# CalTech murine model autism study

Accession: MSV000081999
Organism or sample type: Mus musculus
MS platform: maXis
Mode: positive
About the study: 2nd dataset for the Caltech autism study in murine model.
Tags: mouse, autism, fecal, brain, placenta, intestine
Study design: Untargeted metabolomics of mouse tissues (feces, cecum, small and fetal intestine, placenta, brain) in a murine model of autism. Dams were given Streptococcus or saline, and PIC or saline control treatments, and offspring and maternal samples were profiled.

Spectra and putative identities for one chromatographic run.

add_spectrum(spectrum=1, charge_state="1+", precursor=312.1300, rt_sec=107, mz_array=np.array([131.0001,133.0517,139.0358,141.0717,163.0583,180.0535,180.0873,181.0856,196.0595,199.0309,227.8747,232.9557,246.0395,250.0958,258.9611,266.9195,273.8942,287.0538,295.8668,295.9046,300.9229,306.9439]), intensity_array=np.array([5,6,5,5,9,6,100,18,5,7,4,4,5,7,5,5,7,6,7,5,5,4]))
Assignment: C12H18N5O5+; most likely C12H17N5O5 as [M+H]+. No structure assigned. Confidence 0.92.
Chance of each structure for C12H17N5O5 [M+H]+: N2,N2-Dimethylguanosine, CN(C)c1nc2c(ncn2C2OC(CO)C(O)C2O)c(=O)[nH]1: 39% | something else: 61%
Peaks: 139.0358 C2H7N2O5+ loss of C10H11N3 | 180.0873 C7H10N5O+ loss of C5H8O4 | 196.0595 C9H10NO4+ loss of C3H8N4O

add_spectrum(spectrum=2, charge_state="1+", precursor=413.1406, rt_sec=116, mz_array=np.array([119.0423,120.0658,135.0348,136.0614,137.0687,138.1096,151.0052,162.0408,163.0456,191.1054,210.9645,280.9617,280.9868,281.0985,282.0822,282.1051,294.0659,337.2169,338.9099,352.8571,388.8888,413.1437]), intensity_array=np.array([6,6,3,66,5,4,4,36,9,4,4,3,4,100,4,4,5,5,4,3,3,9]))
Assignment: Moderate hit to N6-Threonylcarbamoyladenosine, O=C(Nc1ncnc2c1ncn2C1OC(CO)C(O)C1O)NC(C(=O)O)C(C)O; C15H20N6O8 as [M+H]+. The formula is firmer than the structure.
Peaks: 120.0658 C4H10NO3+ | 162.0408 C6H4N5O+ | 281.0985 C10H13N6O4+ loss of C5H8O4 | 413.1437 precursor

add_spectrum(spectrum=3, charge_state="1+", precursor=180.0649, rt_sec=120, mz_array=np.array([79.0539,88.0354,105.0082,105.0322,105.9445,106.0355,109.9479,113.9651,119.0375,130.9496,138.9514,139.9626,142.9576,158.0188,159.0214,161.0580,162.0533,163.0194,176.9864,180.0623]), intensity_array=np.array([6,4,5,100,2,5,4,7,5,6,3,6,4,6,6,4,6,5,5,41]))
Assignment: The ion is C9H10NO3+. Confidence 0.99.
Peaks: 79.0539 C6H7+ loss of C3H3NO3 | 105.0322 C7H5O+ loss of C2H5NO2 | 162.0533 C9H8NO2+ loss of H2O

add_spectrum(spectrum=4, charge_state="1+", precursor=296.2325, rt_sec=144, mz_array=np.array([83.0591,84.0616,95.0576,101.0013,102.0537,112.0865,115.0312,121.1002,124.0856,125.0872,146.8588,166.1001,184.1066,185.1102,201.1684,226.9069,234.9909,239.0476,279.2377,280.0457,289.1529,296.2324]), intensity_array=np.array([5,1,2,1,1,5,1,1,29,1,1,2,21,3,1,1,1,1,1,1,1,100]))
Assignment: C16H30N3O2+; most likely C16H29N3O2 as [M+H]+. No structure assigned. Confidence 0.96.
Peaks: 83.0591 C4H7N2+ | 102.0537 C4H8NO2+ loss of C12H22N2 | 112.0865 C5H10N3+ loss of C11H20O2 | 124.0856 C6H10N3+ loss of C10H20O2 | 184.1066 C8H14N3O2+ loss of C8H16 | 296.2324 precursor

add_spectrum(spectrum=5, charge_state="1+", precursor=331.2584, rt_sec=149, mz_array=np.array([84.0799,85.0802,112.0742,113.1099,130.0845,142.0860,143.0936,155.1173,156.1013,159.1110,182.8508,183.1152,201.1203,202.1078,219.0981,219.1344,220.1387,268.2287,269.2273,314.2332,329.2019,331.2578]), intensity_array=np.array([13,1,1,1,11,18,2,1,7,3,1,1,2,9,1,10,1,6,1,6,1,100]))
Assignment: C17H35N2O4+; most likely C17H34N2O4 as [M+H]+. No structure assigned. Confidence 0.98.
Peaks: 84.0799 C5H10N+ | 112.0742 C6H10NO+ | 142.0860 C7H12NO2+ loss of C10H23NO2 | 155.1173 C8H15N2O+ loss of C9H20O3 | 156.1013 C8H14NO2+ loss of C9H21NO2 | 202.1078 C9H16NO4+ loss of C8H19N | 219.1344 C9H19N2O4+ loss of C8H16 | 268.2287 C16H30NO2+ loss of CH5NO2 | 314.2332 C17H32NO4+ loss of NH3 | 331.2578 precursor
